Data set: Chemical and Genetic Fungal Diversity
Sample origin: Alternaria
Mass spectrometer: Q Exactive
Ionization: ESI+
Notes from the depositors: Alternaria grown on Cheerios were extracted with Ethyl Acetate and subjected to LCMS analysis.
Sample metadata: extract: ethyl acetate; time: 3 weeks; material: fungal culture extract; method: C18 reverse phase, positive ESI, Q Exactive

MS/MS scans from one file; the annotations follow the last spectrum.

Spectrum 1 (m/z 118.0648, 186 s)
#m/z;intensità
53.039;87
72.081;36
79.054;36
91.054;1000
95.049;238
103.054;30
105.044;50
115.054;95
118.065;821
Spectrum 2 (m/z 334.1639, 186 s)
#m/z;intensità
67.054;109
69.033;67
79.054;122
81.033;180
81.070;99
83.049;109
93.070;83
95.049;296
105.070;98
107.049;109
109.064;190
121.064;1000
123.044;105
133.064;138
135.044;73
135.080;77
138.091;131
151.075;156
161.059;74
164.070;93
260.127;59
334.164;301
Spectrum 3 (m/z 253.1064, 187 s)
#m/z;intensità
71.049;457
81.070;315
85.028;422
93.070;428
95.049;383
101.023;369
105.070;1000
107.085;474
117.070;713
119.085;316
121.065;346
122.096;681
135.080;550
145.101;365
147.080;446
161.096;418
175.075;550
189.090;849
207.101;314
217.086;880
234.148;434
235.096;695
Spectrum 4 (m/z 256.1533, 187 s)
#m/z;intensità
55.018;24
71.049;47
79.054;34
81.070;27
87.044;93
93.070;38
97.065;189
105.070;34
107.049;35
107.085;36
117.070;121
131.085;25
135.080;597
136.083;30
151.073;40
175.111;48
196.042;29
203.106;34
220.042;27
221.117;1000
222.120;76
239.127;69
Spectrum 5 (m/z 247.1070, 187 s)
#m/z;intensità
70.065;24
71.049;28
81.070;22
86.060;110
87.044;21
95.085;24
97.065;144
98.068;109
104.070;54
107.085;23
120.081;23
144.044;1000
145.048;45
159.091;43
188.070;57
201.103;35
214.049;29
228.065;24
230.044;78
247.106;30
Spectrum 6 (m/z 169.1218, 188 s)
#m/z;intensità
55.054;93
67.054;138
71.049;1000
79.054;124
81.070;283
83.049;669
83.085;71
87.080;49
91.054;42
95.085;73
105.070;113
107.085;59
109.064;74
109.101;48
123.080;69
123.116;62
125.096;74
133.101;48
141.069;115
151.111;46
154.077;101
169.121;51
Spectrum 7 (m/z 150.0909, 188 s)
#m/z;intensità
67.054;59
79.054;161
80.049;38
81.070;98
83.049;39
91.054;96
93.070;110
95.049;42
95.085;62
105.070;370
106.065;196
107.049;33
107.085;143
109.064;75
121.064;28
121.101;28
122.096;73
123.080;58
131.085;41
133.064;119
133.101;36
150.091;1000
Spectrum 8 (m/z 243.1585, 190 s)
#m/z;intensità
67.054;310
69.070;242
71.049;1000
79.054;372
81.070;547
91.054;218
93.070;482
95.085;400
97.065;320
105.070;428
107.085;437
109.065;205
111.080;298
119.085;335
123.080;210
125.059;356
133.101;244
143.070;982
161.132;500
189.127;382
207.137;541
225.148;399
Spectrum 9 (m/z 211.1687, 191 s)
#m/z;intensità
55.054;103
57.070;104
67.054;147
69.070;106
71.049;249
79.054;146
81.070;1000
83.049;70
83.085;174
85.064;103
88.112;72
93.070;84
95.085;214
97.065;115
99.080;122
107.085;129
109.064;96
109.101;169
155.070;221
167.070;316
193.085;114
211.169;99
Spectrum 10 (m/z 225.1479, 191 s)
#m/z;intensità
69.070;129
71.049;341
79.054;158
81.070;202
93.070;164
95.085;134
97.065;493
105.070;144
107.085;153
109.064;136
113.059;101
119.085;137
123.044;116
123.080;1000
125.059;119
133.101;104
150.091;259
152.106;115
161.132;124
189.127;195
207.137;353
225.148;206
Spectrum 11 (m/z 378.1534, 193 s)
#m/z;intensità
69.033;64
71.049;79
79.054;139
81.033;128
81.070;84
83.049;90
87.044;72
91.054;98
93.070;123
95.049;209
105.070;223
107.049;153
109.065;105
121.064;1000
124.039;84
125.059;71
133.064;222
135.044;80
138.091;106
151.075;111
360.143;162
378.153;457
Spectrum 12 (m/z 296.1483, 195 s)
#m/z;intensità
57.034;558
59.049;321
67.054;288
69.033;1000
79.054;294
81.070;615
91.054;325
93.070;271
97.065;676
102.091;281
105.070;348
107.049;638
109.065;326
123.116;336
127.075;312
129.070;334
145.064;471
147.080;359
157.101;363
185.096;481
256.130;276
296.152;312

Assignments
1 (118.0648): Composition C8H8N+; not identified further. Estimated probability 1.00.
Assigned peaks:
  53.039 = C4H5+ loss of C4H3N
  91.054 = C7H7+ loss of HCN
  118.065 = precursor
2 (334.1639): Ion C18H24NO5+, likely [M+H]+ of C18H23NO5; structure open. Estimated probability 0.95.
Assigned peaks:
  67.054 = C5H7+
  69.033 = C4H5O+
  79.054 = C6H7+
  81.033 = C5H5O+
  81.070 = C6H9+
  83.049 = C5H7O+
  93.070 = C7H9+
  95.049 = C6H7O+
  105.070 = C8H9+
  107.049 = C7H7O+
  109.064 = C7H9O+
  121.064 = C8H9O+
  123.044 = C7H7O2+
  133.064 = C9H9O+
  135.044 = C8H7O2+
  135.080 = C9H11O+
  138.091 = C8H12NO+
  151.075 = C9H11O2+
  161.059 = C10H9O2+
  164.070 = C9H10NO2+
  260.127 = C15H18NO3+ loss of C3H6O2
  334.164 = precursor
3 (253.1064): Ion C13H17O5+, likely [M+H]+ of C13H16O5; structure open.
Assigned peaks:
  71.049 = C4H7O+
  81.070 = C6H9+
  85.028 = C4H5O2+
  93.070 = C7H9+
  95.049 = C6H7O+
  101.023 = C4H5O3+
  105.070 = C8H9+
  107.085 = C8H11+
  117.070 = C9H9+
  119.085 = C9H11+
  121.065 = C8H9O+
  135.080 = C9H11O+
  145.101 = C11H13+
  147.080 = C10H11O+
  161.096 = C11H13O+ loss of C2H4O4
  175.075 = C11H11O2+ loss of C2H6O3
  189.090 = C12H13O2+ loss of CH2O2 + H2O
  207.101 = C12H15O3+ loss of CH2O2
  217.086 = C13H13O3+ loss of 2 H2O
  235.096 = C13H15O4+ loss of H2O
4 (256.1533): Ion C13H22NO4+, likely [M+NH4]+ of C13H18O4; structure open.
Assigned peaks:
  71.049 = C4H7O+
  87.044 = C4H7O2+
  97.065 = C6H9O+
  117.070 = C9H9+
  135.080 = C9H11O+
  175.111 = C12H15O+ loss of CH7NO3
  221.117 = C13H17O3+ loss of H2O + NH3
  239.127 = C13H19O4+ loss of NH3
5 (247.1070): Ion C13H15N2O3+, likely [M+H]+ of C13H14N2O3; structure open.
Assigned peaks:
  86.060 = C4H8NO+
  97.065 = C6H9O+
  104.070 = C4H10NO2+
  144.044 = C9H6NO+
  159.091 = C10H11N2+ loss of C3H4O3
  188.070 = C11H10NO2+ loss of C2H5NO
  247.106 = precursor
6 (169.1218): Ion C10H17O2+, likely [M+H]+ of C10H16O2; structure open. Estimated probability 0.92.
Assigned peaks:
  55.054 = C4H7+
  67.054 = C5H7+
  71.049 = C4H7O+ loss of C6H10O
  79.054 = C6H7+ loss of C4H10O2
  81.070 = C6H9+ loss of C4H8O2
  83.049 = C5H7O+ loss of C5H10O
  83.085 = C6H11+ loss of C4H6O2
  87.080 = C5H11O+ loss of C5H6O
  91.054 = C7H7+ loss of C3H10O2
  95.085 = C7H11+ loss of C3H6O2
  105.070 = C8H9+ loss of C2H8O2
  107.085 = C8H11+ loss of C2H6O2
  109.064 = C7H9O+ loss of C3H8O
  109.101 = C8H13+ loss of C2H4O2
  123.080 = C8H11O+ loss of C2H6O
  123.116 = C9H15+ loss of CH2O2
  125.096 = C8H13O+ loss of C2H4O
  133.101 = C10H13+ loss of 2 H2O
  151.111 = C10H15O+ loss of H2O
  169.121 = precursor
7 (150.0909): Composition C9H12NO+; not identified further.
Assigned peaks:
  67.054 = C5H7+ loss of C4H5NO
  79.054 = C6H7+ loss of C3H5NO
  80.049 = C5H6N+ loss of C4H6O
  81.070 = C6H9+ loss of C3H3NO
  83.049 = C5H7O+ loss of C4H5N
  91.054 = C7H7+ loss of C2H5NO
  93.070 = C7H9+ loss of C2H3NO
  95.049 = C6H7O+ loss of C3H5N
  95.085 = C7H11+ loss of C2HNO
  105.070 = C8H9+ loss of CH3NO
  106.065 = C7H8N+ loss of C2H4O
  107.049 = C7H7O+ loss of C2H5N
  107.085 = C8H11+ loss of HNCO
  109.064 = C7H9O+ loss of C2H3N
  121.064 = C8H9O+ loss of CH3N
  122.096 = C8H12N+ loss of CO
  123.080 = C8H11O+ loss of HCN
  133.064 = C9H9O+ loss of NH3
  150.091 = precursor
8 (243.1585): Composition C13H23O4+; not identified further.
Assigned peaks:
  67.054 = C5H7+
  69.070 = C5H9+
  71.049 = C4H7O+
  79.054 = C6H7+
  81.070 = C6H9+
  91.054 = C7H7+
  93.070 = C7H9+
  95.085 = C7H11+
  97.065 = C6H9O+
  105.070 = C8H9+
  107.085 = C8H11+
  109.065 = C7H9O+
  111.080 = C7H11O+
  119.085 = C9H11+
  123.080 = C8H11O+
  125.059 = C7H9O2+
  133.101 = C10H13+
  143.070 = C7H11O3+
  161.132 = C12H17+ loss of CH6O4
  189.127 = C13H17O+ loss of 3 H2O
  207.137 = C13H19O2+ loss of 2 H2O
  225.148 = C13H21O3+ loss of H2O
9 (211.1687): Ion C13H23O2+, likely [M+H]+ of C13H22O2; structure open. Estimated probability 0.91.
Assigned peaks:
  55.054 = C4H7+
  57.070 = C4H9+
  67.054 = C5H7+
  69.070 = C5H9+
  71.049 = C4H7O+
  79.054 = C6H7+
  81.070 = C6H9+
  83.049 = C5H7O+
  83.085 = C6H11+
  85.064 = C5H9O+
  93.070 = C7H9+
  95.085 = C7H11+
  97.065 = C6H9O+
  99.080 = C6H11O+
  107.085 = C8H11+
  109.064 = C7H9O+
  109.101 = C8H13+
  211.169 = precursor
10 (225.1479): Composition C13H21O3+; not identified further. Co-elutes with 8, which gives this ion as a fragment: possibly formed in the source.
Assigned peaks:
  69.070 = C5H9+
  71.049 = C4H7O+
  79.054 = C6H7+
  81.070 = C6H9+
  93.070 = C7H9+
  95.085 = C7H11+
  97.065 = C6H9O+
  105.070 = C8H9+
  107.085 = C8H11+
  109.064 = C7H9O+
  113.059 = C6H9O2+
  119.085 = C9H11+
  123.044 = C7H7O2+
  123.080 = C8H11O+
  125.059 = C7H9O2+
  133.101 = C10H13+ loss of C3H8O3
  161.132 = C12H17+ loss of CH2O2 + H2O
  189.127 = C13H17O+ loss of 2 H2O
  207.137 = C13H19O2+ loss of H2O
  225.148 = precursor
11 (378.1534): Best ion formula, uncertain: C19H24NO7+. Estimated probability 0.85.
Assigned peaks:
  69.033 = C4H5O+
  71.049 = C4H7O+
  79.054 = C6H7+
  81.033 = C5H5O+
  81.070 = C6H9+
  83.049 = C5H7O+
  87.044 = C4H7O2+
  91.054 = C7H7+
  93.070 = C7H9+
  95.049 = C6H7O+
  105.070 = C8H9+
  107.049 = C7H7O+
  109.065 = C7H9O+
  121.064 = C8H9O+
  124.039 = C6H6NO2+
  125.059 = C7H9O2+
  133.064 = C9H9O+
  135.044 = C8H7O2+
  138.091 = C8H12NO+
  151.075 = C9H11O2+
  360.143 = C19H22NO6+ loss of H2O
  378.153 = precursor
12 (296.1483): Composition C15H22NO5+; not identified further.
Assigned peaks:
  57.034 = C3H5O+
  59.049 = C3H7O+
  67.054 = C5H7+
  69.033 = C4H5O+
  79.054 = C6H7+
  81.070 = C6H9+
  91.054 = C7H7+
  93.070 = C7H9+
  97.065 = C6H9O+
  105.070 = C8H9+
  107.049 = C7H7O+
  109.065 = C7H9O+
  123.116 = C9H15+
  127.075 = C7H11O2+
  129.070 = C10H9+
  145.064 = C10H9O+
  147.080 = C10H11O+
  157.101 = C12H13+
  185.096 = C13H13O+
  256.130 = C13H20O5+•
  296.152 = precursor
